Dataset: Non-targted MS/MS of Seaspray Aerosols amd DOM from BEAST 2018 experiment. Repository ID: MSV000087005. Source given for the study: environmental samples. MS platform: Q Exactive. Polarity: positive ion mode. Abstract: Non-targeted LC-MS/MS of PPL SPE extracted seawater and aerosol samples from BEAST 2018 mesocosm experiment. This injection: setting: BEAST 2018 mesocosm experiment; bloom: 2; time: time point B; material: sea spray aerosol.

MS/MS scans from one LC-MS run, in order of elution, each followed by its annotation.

{"id": 1, "precursor_charge": "1+", "rt_seconds": 41, "pepmass": 245.1845, "mzs": [245.184,100.111,82.944,209.163,80.947,227.174,117.138,126.894,83.085,210.148], "intensities": [100.0,78.1,19.7,18.3,14.4,10.2,6.4,4.6,3.7,3.5], "assignment": ["C12H25N2O3+ (precursor)","C6H14N+","","C12H21N2O+ (loss of 2 H2O)","","C12H23N2O2+ (loss of H2O)","C6H17N2+","","C6H11+","C12H20NO2+ (loss of H2O + NH3)"]}
Assignment: Likely formula C12H24N2O3 ([M+H]+, ion C12H25N2O3+). (p = 0.95).
Ranked candidates for C12H24N2O3 [M+H]+: 22% 6-(6-aminohexylamino)-6-oxohexanoic acid, NCCCCCCNC(=O)CCCCC(=O)O (in silico) | 78% something else

{"id": 2, "precursor_charge": "1+", "rt_seconds": 42, "pepmass": 192.1369, "mzs": [192.137,133.064,105.069,128.018,174.148,119.049,146.029,98.096,156.137,168.939,111.067], "intensities": [100.0,54.0,14.8,14.8,9.4,6.2,3.2,3.1,2.9,2.6,2.2], "assignment": ["C12H18NO+ (precursor)","C9H9O+ (loss of C3H9N)","C8H9+ (loss of C4H9NO)","","","C8H7O+ (loss of C4H11N)","","C6H12N+ (loss of C6H6O)","","",""]}
Assignment: The ion is C12H18NO+. (p = 1.00).
Ranked candidates for C12H18NO [M]+: 46% (4-acetylphenyl)methyl-trimethylazanium, CC(=O)c1ccc(C[N+](C)(C)C)cc1 | 6% trimethyl-(2-oxo-3-phenylpropyl)azanium, C[N+](C)(C)CC(=O)Cc1ccccc1 | 5% trimethyl-(2-oxo-1-phenylpropyl)azanium, CC(=O)C(c1ccccc1)[N+](C)(C)C | 43% something else

{"id": 3, "precursor_charge": "1+", "rt_seconds": 44, "pepmass": 324.2148, "mzs": [149.022,295.311,126.895,205.085,104.142,122.010], "intensities": [100.0,5.3,5.0,4.8,4.3,4.0], "assignment": ["C8H5O3+","","","","",""]}
Assignment: The ion is C18H30NO4+. Likely class: Benzene and substituted derivatives. (p = 0.99).
Ranked candidates for C18H26O4 [M+NH4]+: 10% Dipentyl phthalate, CCCCCOC(=O)c1ccccc1C(=O)OCCCCC | 90% something else

{"id": 4, "precursor_charge": "1+", "rt_seconds": 54, "pepmass": 210.1110, "mzs": [210.111,192.101,151.038,186.905,105.033], "intensities": [100.0,33.8,30.4,3.7,2.0], "assignment": ["C11H16NO3+ (precursor)","C11H14NO2+ (loss of H2O)","C8H7O3+ (loss of C3H9N)","","C7H5O+"]}
Assignment: The ion is C11H16NO3+. (p = 1.00)

{"id": 5, "precursor_charge": "1+", "rt_seconds": 54, "pepmass": 416.2097, "mzs": [127.038,145.049,159.064,99.043,129.054,85.028,177.075,97.028,416.210,141.054,113.059], "intensities": [100.0,51.9,28.1,24.0,20.3,16.6,14.3,10.8,6.3,5.9,5.4], "assignment": ["C6H7O3+","C6H9O4+","C7H11O4+","C5H7O2+","C6H9O3+","C4H5O2+","C7H13O5+","C5H5O2+","C16H34NO11+ (precursor)","C7H9O3+","C6H9O2+"]}
Assignment: Likely formula C16H30O11 ([M+NH4]+, ion C16H34NO11+). (p = 0.98)
